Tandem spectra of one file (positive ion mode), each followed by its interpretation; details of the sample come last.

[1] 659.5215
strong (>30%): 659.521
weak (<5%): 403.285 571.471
Ion formula probably C39H72NaO6+. RT 506 s.

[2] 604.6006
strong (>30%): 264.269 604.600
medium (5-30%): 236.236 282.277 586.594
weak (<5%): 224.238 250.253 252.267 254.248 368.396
Composition C40H78NO2+; not identified further. Likely class: Sphingolipids. RT 508 s.
Peak formulas, by exact mass: 224.238 C15H30N+ | 236.236 C16H30N+ | 250.253 C17H32N+ | 252.267 C17H34N+ | 254.248 C16H32NO+ | 264.269 C18H34N+ | 282.277 C18H36NO+ | 586.594 C40H76NO+ loss of H2O | 604.600 C40H78NO2+ (precursor)

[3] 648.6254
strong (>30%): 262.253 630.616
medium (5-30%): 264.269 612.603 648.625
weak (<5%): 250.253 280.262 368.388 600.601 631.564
Composition C42H82NO3+; not identified further. Likely class: Sphingolipids. RT 509 s.
Peak formulas, by exact mass: 262.253 C18H32N+ | 264.269 C18H34N+ | 280.262 C18H34NO+ | 630.616 C42H80NO2+ loss of H2O | 648.625 C42H82NO3+ (precursor)

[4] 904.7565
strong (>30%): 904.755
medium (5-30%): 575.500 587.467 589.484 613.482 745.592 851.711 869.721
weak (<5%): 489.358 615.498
Ion C55H102NO8+, likely [M+NH4]+ of C55H98O8; structure open. Likely class: Glycerolipids. RT 510 s.
Peak formulas, by exact mass: 489.358 C30H49O5+ | 575.500 C37H67O4+ | 587.467 C37H63O5+ | 589.484 C37H65O5+ | 615.498 C39H67O5+ | 851.711 C55H95O6+ loss of 2 H2O + NH3 | 869.721 C55H97O7+ loss of H2O + NH3 | 904.755 C55H102NO8+ (precursor)

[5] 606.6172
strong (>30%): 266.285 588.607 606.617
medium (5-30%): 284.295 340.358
Composition C40H80NO2+; not identified further. Likely class: Sphingolipids. RT 511 s.
Candidates for C40H79NO2 [M+H]+, with the chance of each: N-[(E,2S,3R)-3-hydroxyoctadec-4-en-2-yl]docosanamide, CCCCCCCCCCCCCC=CC(O)C(C)NC(=O)CCCCCCCCCCCCCCCCCCCCC (0.43) | CCCCCCCCCCCCCC=CC(O)CCNC(=O)CCCCCCCCCCCCCCCCCCCCC (in silico) (0.03) | CCCCCCCCCCCCCC=CCC(CO)NC(=O)CCCCCCCCCCCCCCCCCCCCC (in silico) (0.03) | other (0.51)
Peak formulas, by exact mass: 266.285 C18H36N+ | 284.295 C18H38NO+ | 340.358 C22H46NO+ | 588.607 C40H78NO+ loss of H2O | 606.617 C40H80NO2+ (precursor)

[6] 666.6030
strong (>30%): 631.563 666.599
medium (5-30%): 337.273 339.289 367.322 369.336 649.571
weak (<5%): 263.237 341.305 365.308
Ion C41H80NO5+, likely [M+NH4]+ of C41H76O5; structure open. Likely class: Glycerolipids. RT 511 s.
Peak formulas, by exact mass: 337.273 C21H37O3+ | 339.289 C21H39O3+ | 367.322 C23H43O3+ | 369.336 C23H45O3+ | 631.563 C41H75O4+ loss of H2O + NH3 | 666.599 C41H80NO5+ (precursor)

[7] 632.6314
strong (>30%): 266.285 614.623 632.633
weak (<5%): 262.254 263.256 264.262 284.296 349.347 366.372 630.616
Composition C42H82NO2+; not identified further. RT 513 s.
Peak formulas, by exact mass: 266.285 C18H36N+ | 284.296 C18H38NO+ | 366.372 C24H48NO+ | 614.623 C42H80NO+ loss of H2O | 632.633 C42H82NO2+ (precursor)

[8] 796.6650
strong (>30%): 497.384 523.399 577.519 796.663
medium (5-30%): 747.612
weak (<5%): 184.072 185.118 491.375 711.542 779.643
Ion C47H90NO8+, likely [M+NH4]+ of C47H86O8; structure open. Likely class: Glycerolipids. RT 514 s.
Candidates for C47H86O8 [M+NH4]+, with the chance of each: CCCCCCCCC=CCCCCCCCC(=O)OCC(COC(=O)CCCCCCCCCCCCCCC)OC(=O)CCCCCCCC(=O)OC (in silico) (0.10) | CCCCCCCCC=CCCCCCCCC(=O)OC(COC(=O)CCCCCCCCCCCCCCC)COC(=O)CCCCCCCC(=O)OC (in silico) (0.08) | other (0.82)
Peak formulas, by exact mass: 497.384 C29H53O6+ | 523.399 C31H55O6+ | 577.519 C37H69O4+ | 747.612 C46H83O7+ loss of CH7NO | 779.643 C47H87O8+ loss of NH3 | 796.663 C47H90NO8+ (precursor)

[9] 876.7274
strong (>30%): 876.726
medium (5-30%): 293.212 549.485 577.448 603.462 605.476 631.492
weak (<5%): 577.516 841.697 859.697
Composition C53H98NO8+; not identified further. Likely class: Glycerolipids. RT 519 s.
Peak formulas, by exact mass: 293.212 C18H29O3+ | 549.485 C35H65O4+ | 577.448 C35H61O6+ | 577.516 C37H69O4+ | 603.462 C37H63O6+ | 605.476 C37H65O6+ | 631.492 C39H67O6+ | 841.697 C53H93O7+ loss of H2O + NH3 | 859.697 C53H95O8+ loss of NH3 | 876.726 C53H98NO8+ (precursor)

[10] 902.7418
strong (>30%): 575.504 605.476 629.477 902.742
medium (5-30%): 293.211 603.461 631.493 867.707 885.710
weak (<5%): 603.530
Composition C55H100NO8+; not identified further. Likely class: Glycerolipids. RT 520 s.
Peak formulas, by exact mass: 293.211 C18H29O3+ | 575.504 C37H67O4+ | 603.461 C37H63O6+ | 605.476 C37H65O6+ | 629.477 C39H65O6+ | 631.493 C39H67O6+ | 867.707 C55H95O7+ loss of H2O + NH3 | 902.742 C55H100NO8+ (precursor)

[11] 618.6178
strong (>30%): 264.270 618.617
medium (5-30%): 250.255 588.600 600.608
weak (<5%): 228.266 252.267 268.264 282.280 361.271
Composition C41H80NO2+; not identified further. Likely class: Sphingolipids. RT 521 s.
Peak formulas, by exact mass: 250.255 C17H32N+ | 252.267 C17H34N+ | 264.270 C18H34N+ | 268.264 C17H34NO+ | 282.280 C18H36NO+ | 600.608 C41H78NO+ loss of H2O | 618.617 C41H80NO2+ (precursor)

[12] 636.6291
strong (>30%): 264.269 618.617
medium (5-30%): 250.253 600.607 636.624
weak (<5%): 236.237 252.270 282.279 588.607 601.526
ceramide; Cer 41:1;O2; C41H81NO3; [M+H]+. RT 521 s.
Peak formulas, by exact mass: 250.253 C17H32N+ | 264.269 C18H34N+ | 282.279 C18H36NO+ | 600.607 C41H78NO+ loss of 2 H2O | 618.617 C41H80NO2+ loss of H2O | 636.624 C41H82NO3+ (precursor)

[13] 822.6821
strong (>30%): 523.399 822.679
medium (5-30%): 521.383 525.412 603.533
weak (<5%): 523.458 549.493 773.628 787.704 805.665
Ion C49H92NO8+, likely [M+NH4]+ of C49H88O8; structure open. Likely class: Glycerolipids. RT 522 s.
Peak formulas, by exact mass: 521.383 C31H53O6+ | 523.399 C31H55O6+ | 525.412 C31H57O6+ | 603.533 C39H71O4+ | 773.628 C48H85O7+ loss of CH7NO | 822.679 C49H92NO8+ (precursor)

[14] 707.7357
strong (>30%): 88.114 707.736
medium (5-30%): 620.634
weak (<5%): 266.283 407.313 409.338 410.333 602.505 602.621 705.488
No confident match or formula. RT 525 s.

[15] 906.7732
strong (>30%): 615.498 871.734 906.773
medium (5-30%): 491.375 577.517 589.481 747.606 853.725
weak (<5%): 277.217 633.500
Ion formula probably C55H104NO8+. RT 525 s.
Peak formulas, by exact mass: 277.217 C18H29O2+ | 491.375 C30H51O5+ | 577.517 C37H69O4+ | 589.481 C37H65O5+ | 853.725 C55H97O6+ loss of 2 H2O + NH3 | 871.734 C55H99O7+ loss of H2O + NH3 | 906.773 C55H104NO8+ (precursor)

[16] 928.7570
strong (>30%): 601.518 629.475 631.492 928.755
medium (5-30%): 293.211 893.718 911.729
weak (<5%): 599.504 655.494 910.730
Composition C55H103NNaO8+; not identified further. This ion alone may not settle the call. RT 525 s.
Peak formulas, by exact mass: 293.211 C18H29O3+ | 629.475 C37H66NaO6+ | 911.729 C55H100NaO8+ loss of NH3 | 928.755 C55H103NNaO8+ (precursor)

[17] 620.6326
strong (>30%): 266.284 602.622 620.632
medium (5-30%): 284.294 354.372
Composition C41H82NO2+; not identified further. Likely class: Sphingolipids. RT 526 s.
Candidates for C41H81NO2 [M+H]+, with the chance of each: CCCCCCCCCCCCCC=CC(O)C(C)NC(=O)CCCCCCCCCCCCCCCCCCCCCC (in silico) (0.21) | other (0.79)
Peak formulas, by exact mass: 266.284 C18H36N+ | 284.294 C18H38NO+ | 354.372 C23H48NO+ | 602.622 C41H80NO+ loss of H2O | 620.632 C41H82NO2+ (precursor)

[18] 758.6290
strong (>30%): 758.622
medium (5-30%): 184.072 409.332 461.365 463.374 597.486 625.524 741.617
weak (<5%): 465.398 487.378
Formula only (level 4): ion C47H84NO6+; adduct uncertain. RT 527 s.
Peak formulas, by exact mass: 184.072 C9H12O4+• | 409.332 C25H45O4+ | 461.365 C29H49O4+ | 465.398 C32H51NO+• | 487.378 C31H51O4+ | 597.486 C39H65O4+ loss of C8H19NO2 | 758.622 C47H84NO6+ (precursor)

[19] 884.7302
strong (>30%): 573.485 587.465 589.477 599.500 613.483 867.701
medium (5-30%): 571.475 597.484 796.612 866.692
Ion C55H98NO7+, likely [M+NH4]+ of C55H94O7; structure open. RT 527 s.
Peak formulas, by exact mass: 571.475 C37H63O4+ | 573.485 C37H65O4+ | 587.465 C37H63O5+ | 599.500 C39H67O4+ | 613.483 C39H65O5+

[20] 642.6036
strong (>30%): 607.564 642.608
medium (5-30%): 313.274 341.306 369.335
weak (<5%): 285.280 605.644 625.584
DG 18:0_18:0, C39H76O5, [M+NH4]+; diacylglycerol by its class-specific fragments. RT 529 s.
Peak formulas, by exact mass: 313.274 C19H37O3+ | 341.306 C21H41O3+ | 369.335 C23H45O3+ | 607.564 C39H75O4+ loss of H2O + NH3 | 642.608 C39H80NO5+ (precursor)

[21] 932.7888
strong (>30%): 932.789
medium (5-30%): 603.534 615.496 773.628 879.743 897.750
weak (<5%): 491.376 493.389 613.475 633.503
Ion formula probably C57H106NO8+. RT 530 s.
Peak formulas, by exact mass: 493.389 C30H53O5+ | 603.534 C39H71O4+ | 615.496 C39H67O5+ | 773.628 C48H85O7+ loss of C9H21NO | 879.743 C57H99O6+ loss of 2 H2O + NH3 | 897.750 C57H101O7+ loss of H2O + NH3 | 932.789 C57H106NO8+ (precursor)

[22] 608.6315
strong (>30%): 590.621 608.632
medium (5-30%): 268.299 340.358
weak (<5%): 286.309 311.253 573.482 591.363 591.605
Ion C40H82NO2+, likely [M+H]+ of C40H81NO2; structure open. Likely class: Fatty Acyls. RT 531 s.
Candidates for C40H81NO2 [M+H]+, with the chance of each: N-[(2S,3R)-3-hydroxyoctadecan-2-yl]docosanamide, CCCCCCCCCCCCCCCCCCCCCC(=O)NC(C)C(O)CCCCCCCCCCCCCCC (0.30) | CCCCCCCCCCCCCCCCCCCCCC(=O)NC(CO)CCCCCCCCCCCCCCCC (in silico) (0.05) | other (0.65)
Peak formulas, by exact mass: 268.299 C18H38N+ | 286.309 C18H40NO+ | 340.358 C22H46NO+ | 590.621 C40H80NO+ loss of H2O | 608.632 C40H82NO2+ (precursor)

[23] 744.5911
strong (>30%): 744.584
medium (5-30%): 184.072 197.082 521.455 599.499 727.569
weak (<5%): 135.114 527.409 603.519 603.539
ether phosphatidylcholine; PC O-34:2; C42H82NO7P; [M+H]+. Sum composition; the individual chains are not resolved. RT 532 s.
Peak formulas, by exact mass: 184.072 C9H12O4+• | 521.455 C33H61O4+ | 527.409 C27H60O7P+ | 744.584 C42H83NO7P+ (precursor)

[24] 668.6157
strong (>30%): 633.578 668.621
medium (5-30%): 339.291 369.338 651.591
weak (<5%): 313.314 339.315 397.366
Ion C41H82NO5+, likely [M+NH4]+ of C41H78O5; structure open. Likely class: Glycerolipids. RT 534 s.
Peak formulas, by exact mass: 339.291 C21H39O3+ | 369.338 C23H45O3+ | 633.578 C41H77O4+ loss of H2O + NH3 | 651.591 C41H79O5+ loss of NH3 | 668.621 C41H82NO5+ (precursor)

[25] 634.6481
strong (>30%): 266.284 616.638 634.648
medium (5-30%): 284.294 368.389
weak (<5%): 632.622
Composition C42H84NO2+; not identified further. RT 539 s.
Peak formulas, by exact mass: 266.284 C18H36N+ | 284.294 C18H38NO+ | 368.389 C24H50NO+ | 616.638 C42H82NO+ loss of H2O | 634.648 C42H84NO2+ (precursor)

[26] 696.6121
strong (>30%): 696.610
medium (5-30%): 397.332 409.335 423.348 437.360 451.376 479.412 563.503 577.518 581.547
Level 3: TG 39:1 | C42H78O6 | [M+NH4]+. RT 539 s.
Peak formulas, by exact mass: 397.332 C24H45O4+ | 423.348 C26H47O4+ | 437.360 C27H49O4+ | 451.376 C28H51O4+ | 479.412 C30H55O4+ | 563.503 C36H67O4+ loss of C6H15NO2 | 577.518 C37H69O4+ loss of C5H13NO2 | 696.610 C42H82NO6+ (precursor)

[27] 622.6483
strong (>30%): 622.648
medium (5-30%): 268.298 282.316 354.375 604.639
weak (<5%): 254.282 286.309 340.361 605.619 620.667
Ion C41H84NO2+, likely [M+H]+ of C41H83NO2; structure open. Likely class: Fatty Acyls. RT 544 s.
Candidates for C41H83NO2 [M+H]+, with the chance of each: CCCCCCCCCCCCCCCCCCCCCCC(=O)NC(C)C(O)CCCCCCCCCCCCCCC (in silico) (0.19) | other (0.81)
Peak formulas, by exact mass: 268.298 C18H38N+ | 282.316 C19H40N+ | 286.309 C18H40NO+ | 604.639 C41H82NO+ loss of H2O | 622.648 C41H84NO2+ (precursor)

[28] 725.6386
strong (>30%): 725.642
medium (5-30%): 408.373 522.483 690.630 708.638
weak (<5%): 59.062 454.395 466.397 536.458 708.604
Composition C43H85N2O6+; not identified further. This ion alone may not settle the call. RT 547 s.
Peak formulas, by exact mass: 536.458 C32H60N2O4+• | 690.630 C43H82N2O4+• | 725.642 C43H85N2O6+ (precursor)

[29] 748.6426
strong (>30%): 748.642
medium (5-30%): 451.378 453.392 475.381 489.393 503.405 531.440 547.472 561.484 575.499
[M+NH4]+ of TG 43:3, C46H82O6 (rule-based lipid annotation). RT 550 s.
Peak formulas, by exact mass: 451.378 C28H51O4+ | 453.392 C28H53O4+ | 475.381 C30H51O4+ | 489.393 C31H53O4+ | 531.440 C34H59O4+ | 547.472 C35H63O4+ | 748.642 C46H86NO6+ (precursor)

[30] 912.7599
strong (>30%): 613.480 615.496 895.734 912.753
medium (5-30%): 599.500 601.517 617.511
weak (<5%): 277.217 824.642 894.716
[M+NH4]+ of C57H98O7. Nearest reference: TG 54:6;O; the fit is partial. Class: triacylglycerol. RT 550 s.
Peak formulas, by exact mass: 277.217 C18H29O2+ | 601.517 C39H69O4+ | 613.480 C39H65O5+ | 615.496 C39H67O5+ | 895.734 C57H99O7+ loss of NH3

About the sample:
Sample origin: Homo sapiens
Method: QTOF positive mode
Treatment: before acute exercise
Material: subcutaneous adipose tissue
Study: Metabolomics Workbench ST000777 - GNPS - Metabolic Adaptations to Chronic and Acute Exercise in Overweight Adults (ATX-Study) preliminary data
Keywords: Metabolomics Workbench, ST000777, MS analysis
